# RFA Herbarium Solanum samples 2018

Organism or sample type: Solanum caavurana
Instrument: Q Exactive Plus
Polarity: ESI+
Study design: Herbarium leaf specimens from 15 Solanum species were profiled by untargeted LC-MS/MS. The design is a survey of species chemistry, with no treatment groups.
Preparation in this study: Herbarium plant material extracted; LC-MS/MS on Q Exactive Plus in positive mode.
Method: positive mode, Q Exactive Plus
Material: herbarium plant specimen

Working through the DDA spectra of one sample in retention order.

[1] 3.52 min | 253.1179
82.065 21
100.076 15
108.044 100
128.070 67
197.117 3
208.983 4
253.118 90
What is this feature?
Likely formula C12H16N2O4 ([M+H]+, ion C12H17N2O4+). Likely class: Carboxylic acids and derivatives. Estimated probability 0.71.
Peak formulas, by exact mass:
253.118 precursor
128.070 C6H10NO2+ (loss of C6H7NO2)
108.044 C6H6NO+ (loss of C6H11NO3)
100.076 C5H10NO+ (loss of C7H7NO3)
82.065 C5H8N+ (loss of C7H9NO4)

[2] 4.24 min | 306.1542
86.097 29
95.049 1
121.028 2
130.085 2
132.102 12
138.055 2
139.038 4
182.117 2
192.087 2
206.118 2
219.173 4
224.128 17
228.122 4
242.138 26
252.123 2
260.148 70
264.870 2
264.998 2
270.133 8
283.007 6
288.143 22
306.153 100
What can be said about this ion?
Likely formula C13H23NO7 ([M+H]+, ion C13H24NO7+). Likely class: Carboxylic acids and derivatives. Estimated probability 0.84.
Candidates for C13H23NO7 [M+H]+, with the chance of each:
CCC(C)C(NC(=O)C1(O)CC(O)C(O)C(O)C1)C(=O)O, p=21%
CC(C)CC(NC(=O)C1(O)CC(O)C(O)C(O)C1)C(=O)O (in silico), p=5%
none of these, p=74%
Peak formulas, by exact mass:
306.153 precursor
288.143 C13H22NO6+ (loss of H2O)
270.133 C13H20NO5+ (loss of 2 H2O)
260.148 C12H22NO5+ (loss of CH2O2)
242.138 C12H20NO4+ (loss of CH2O2 + H2O)
228.122 C11H18NO4+ (loss of C2H6O3)
224.128 C12H18NO3+ (loss of CH6O4)
139.038 C7H7O3+ (loss of C6H17NO4)
132.102 C6H14NO2+ (loss of C7H10O5)
86.097 C5H12N+

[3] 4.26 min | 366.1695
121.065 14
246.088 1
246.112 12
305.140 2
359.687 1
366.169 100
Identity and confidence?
Composition C22H24NO4+; not identified further. Estimated probability 0.99.
Peak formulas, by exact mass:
366.169 precursor
305.140 C20H19NO2+•
246.112 C14H16NO3+ (loss of C8H8O)
121.065 C8H9O+

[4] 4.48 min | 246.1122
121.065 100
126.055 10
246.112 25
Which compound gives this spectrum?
Composition C14H16NO3+; not identified further. Estimated probability 0.99.
Peak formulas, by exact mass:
246.112 precursor
126.055 C6H8NO2+ (loss of C8H8O)
121.065 C8H9O+ (loss of C6H7NO2)

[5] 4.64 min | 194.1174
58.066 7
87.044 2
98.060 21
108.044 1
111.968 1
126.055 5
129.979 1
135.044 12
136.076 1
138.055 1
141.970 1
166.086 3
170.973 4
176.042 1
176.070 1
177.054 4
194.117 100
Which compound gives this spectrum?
Likely formula C11H15NO2 ([M+H]+, ion C11H16NO2+). Estimated probability 0.93.
Peak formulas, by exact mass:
194.117 precursor
166.086 C9H12NO2+ (loss of C2H4)
135.044 C8H7O2+ (loss of C3H9N)
126.055 C6H8NO2+ (loss of C5H8)
108.044 C6H6NO+ (loss of C5H10O)
98.060 C5H8NO+ (loss of C6H8O)
87.044 C4H7O2+ (loss of C7H9N)
58.066 C3H8N+ (loss of C8H8O2)

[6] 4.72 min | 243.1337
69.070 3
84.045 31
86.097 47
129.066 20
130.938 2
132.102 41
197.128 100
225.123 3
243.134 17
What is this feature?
Likely formula C11H18N2O4 ([M+H]+, ion C11H19N2O4+). Likely class: Carboxylic acids and derivatives. Estimated probability 0.84.
Candidates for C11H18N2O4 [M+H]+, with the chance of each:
3-(5-butan-2-yl-3,6-dioxopiperazin-2-yl)propanoic acid, CCC(C)C1NC(=O)C(CCC(=O)O)NC1=O, p=4%
PyroglutamylIsoleucine, CCC(C)C(NC(=O)C1CCC(=O)N1)C(=O)O, p=4%
Pyroglutamylleucine, CC(C)CC(NC(=O)C1CCC(=O)N1)C(=O)O, p=4%
none of these, p=88%
Peak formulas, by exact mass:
243.134 precursor
197.128 C10H17N2O2+ (loss of CH2O2)
132.102 C6H14NO2+ (loss of C5H5NO2)
129.066 C5H9N2O2+ (loss of C6H10O2)
86.097 C5H12N+ (loss of C6H7NO4)
84.045 C4H6NO+ (loss of C7H13NO3)

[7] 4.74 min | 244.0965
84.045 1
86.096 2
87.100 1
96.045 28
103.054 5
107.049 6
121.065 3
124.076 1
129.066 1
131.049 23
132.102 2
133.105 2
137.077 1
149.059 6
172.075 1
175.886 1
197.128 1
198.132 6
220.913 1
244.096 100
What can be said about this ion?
Composition C14H14NO3+; not identified further. Estimated probability 0.94.
Candidates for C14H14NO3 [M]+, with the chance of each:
2-(3-hydroxypyridin-1-ium-1-yl)-3-phenylpropanoate, O=C(O)C(Cc1ccccc1)[n+]1cccc(O)c1, p=30%
none of these, p=70%
Peak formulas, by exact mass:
244.096 precursor
149.059 C9H9O2+ (loss of C5H5NO)
131.049 C9H7O+ (loss of C5H7NO2)
121.065 C8H9O+ (loss of C6H5NO2)
107.049 C7H7O+ (loss of C7H7NO2)
103.054 C8H7+ (loss of C6H7NO3)
96.045 C5H6NO+ (loss of C9H8O2)
84.045 C4H6NO+ (loss of C10H8O2)

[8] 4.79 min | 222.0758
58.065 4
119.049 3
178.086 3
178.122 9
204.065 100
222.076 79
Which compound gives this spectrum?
Likely formula C11H11NO4 ([M+H]+, ion C11H12NO4+). Estimated probability 0.71.
Peak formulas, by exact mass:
222.076 precursor
204.065 C11H10NO3+ (loss of H2O)
58.065 C3H8N+ (loss of C8H4O4)
